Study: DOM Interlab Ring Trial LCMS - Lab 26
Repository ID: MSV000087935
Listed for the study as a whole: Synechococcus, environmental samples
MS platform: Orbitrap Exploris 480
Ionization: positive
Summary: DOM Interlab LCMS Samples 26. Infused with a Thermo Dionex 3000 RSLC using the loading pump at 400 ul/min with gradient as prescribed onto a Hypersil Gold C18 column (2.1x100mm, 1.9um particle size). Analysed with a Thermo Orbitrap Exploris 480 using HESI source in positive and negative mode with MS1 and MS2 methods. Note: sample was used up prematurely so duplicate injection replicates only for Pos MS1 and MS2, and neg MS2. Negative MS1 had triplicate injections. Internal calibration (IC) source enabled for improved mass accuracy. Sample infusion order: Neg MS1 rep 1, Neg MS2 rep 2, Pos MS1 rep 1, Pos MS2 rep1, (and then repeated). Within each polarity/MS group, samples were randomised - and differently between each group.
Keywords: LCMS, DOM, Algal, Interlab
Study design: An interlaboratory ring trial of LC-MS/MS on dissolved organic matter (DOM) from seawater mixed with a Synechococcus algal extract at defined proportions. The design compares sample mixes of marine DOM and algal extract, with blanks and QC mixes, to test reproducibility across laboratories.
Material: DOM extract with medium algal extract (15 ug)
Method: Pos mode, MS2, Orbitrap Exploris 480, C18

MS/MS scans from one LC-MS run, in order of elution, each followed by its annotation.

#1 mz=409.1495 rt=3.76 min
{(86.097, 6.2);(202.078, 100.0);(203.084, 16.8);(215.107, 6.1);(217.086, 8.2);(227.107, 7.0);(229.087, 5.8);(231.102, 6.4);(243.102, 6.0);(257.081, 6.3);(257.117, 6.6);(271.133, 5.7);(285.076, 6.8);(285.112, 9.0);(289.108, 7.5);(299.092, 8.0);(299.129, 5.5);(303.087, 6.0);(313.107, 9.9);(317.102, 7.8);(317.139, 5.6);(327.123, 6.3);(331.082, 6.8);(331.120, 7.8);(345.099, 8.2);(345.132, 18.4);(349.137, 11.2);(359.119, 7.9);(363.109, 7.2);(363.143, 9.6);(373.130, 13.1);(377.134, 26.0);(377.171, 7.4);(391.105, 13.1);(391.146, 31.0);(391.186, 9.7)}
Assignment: Unknown.

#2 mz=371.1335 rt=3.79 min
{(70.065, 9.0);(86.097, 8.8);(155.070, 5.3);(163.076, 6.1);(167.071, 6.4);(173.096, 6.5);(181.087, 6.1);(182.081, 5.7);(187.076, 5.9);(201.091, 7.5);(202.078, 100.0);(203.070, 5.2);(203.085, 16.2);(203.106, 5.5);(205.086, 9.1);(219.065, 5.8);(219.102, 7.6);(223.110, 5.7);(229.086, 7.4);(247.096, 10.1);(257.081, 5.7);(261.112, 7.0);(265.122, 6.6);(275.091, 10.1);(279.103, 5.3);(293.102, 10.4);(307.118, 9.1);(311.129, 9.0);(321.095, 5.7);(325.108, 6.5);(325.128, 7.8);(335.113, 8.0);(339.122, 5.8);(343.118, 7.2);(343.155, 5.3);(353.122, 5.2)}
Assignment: Tentative composition C17H23O9+. Confidence 0.57.
Assigned peaks: m/z 353.122 C17H21O8+ (H2O lost); m/z 335.113 C17H19O7+ (2 H2O lost); m/z 325.128 C16H21O7+ (CH2O2 lost); m/z 307.118 C16H19O6+ (CH2O2 + H2O lost); m/z 293.102 C15H17O6+ (C2H6O3 lost); m/z 275.091 C15H15O5+ (C2H8O4 lost); m/z 261.112 C15H17O4+; m/z 257.081 C15H13O4+; m/z 247.096 C14H15O4+; m/z 229.086 C14H13O3+; m/z 219.102 C13H15O3+; m/z 219.065 C12H11O4+; m/z 205.086 C12H13O3+; m/z 203.106 C13H15O2+; m/z 201.091 C13H13O2+; m/z 187.076 C12H11O2+; m/z 181.087 C10H13O3+; m/z 173.096 C12H13O+; m/z 167.071 C9H11O3+; m/z 163.076 C10H11O2+; m/z 155.070 C8H11O3+

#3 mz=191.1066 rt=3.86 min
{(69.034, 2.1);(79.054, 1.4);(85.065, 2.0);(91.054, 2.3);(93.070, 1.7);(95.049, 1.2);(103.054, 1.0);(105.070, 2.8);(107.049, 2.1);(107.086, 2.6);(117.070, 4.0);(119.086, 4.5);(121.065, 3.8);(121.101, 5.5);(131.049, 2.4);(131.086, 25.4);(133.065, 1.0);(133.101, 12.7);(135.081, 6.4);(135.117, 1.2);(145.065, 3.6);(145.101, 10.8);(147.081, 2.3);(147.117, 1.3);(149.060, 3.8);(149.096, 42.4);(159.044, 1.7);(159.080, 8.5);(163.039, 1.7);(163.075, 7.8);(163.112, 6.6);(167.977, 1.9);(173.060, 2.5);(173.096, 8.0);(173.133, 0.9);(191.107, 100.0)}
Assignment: Ion formula C12H15O2+; adduct and structure open. Confidence 1.00.
Assigned peaks: m/z 191.107 C12H15O2+ precursor; m/z 173.096 C12H13O+ (H2O lost); m/z 163.112 C11H15O+ (CO lost); m/z 163.075 C10H11O2+ (C2H4 lost); m/z 159.080 C11H11O+ (CH4O lost); m/z 149.096 C10H13O+ (C2H2O lost); m/z 149.060 C9H9O2+ (C3H6 lost); m/z 147.081 C10H11O+ (C2H4O lost); m/z 145.101 C11H13+ (CH2O2 lost); m/z 145.065 C10H9O+ (C2H6O lost); m/z 135.081 C9H11O+ (C3H4O lost); m/z 133.101 C10H13+ (C2H2O2 lost); m/z 131.086 C10H11+ (C2H4O2 lost); m/z 131.049 C9H7O+ (C3H8O lost); m/z 121.101 C9H13+ (C3H2O2 lost); m/z 121.065 C8H9O+ (C4H6O lost); m/z 119.086 C9H11+ (C3H4O2 lost); m/z 117.070 C9H9+ (C3H6O2 lost); m/z 107.086 C8H11+ (C4H4O2 lost); m/z 107.049 C7H7O+ (C5H8O lost); m/z 105.070 C8H9+ (C4H6O2 lost); m/z 93.070 C7H9+ (C5H6O2 lost); m/z 91.054 C7H7+; m/z 85.065 C5H9O+; m/z 69.034 C4H5O+
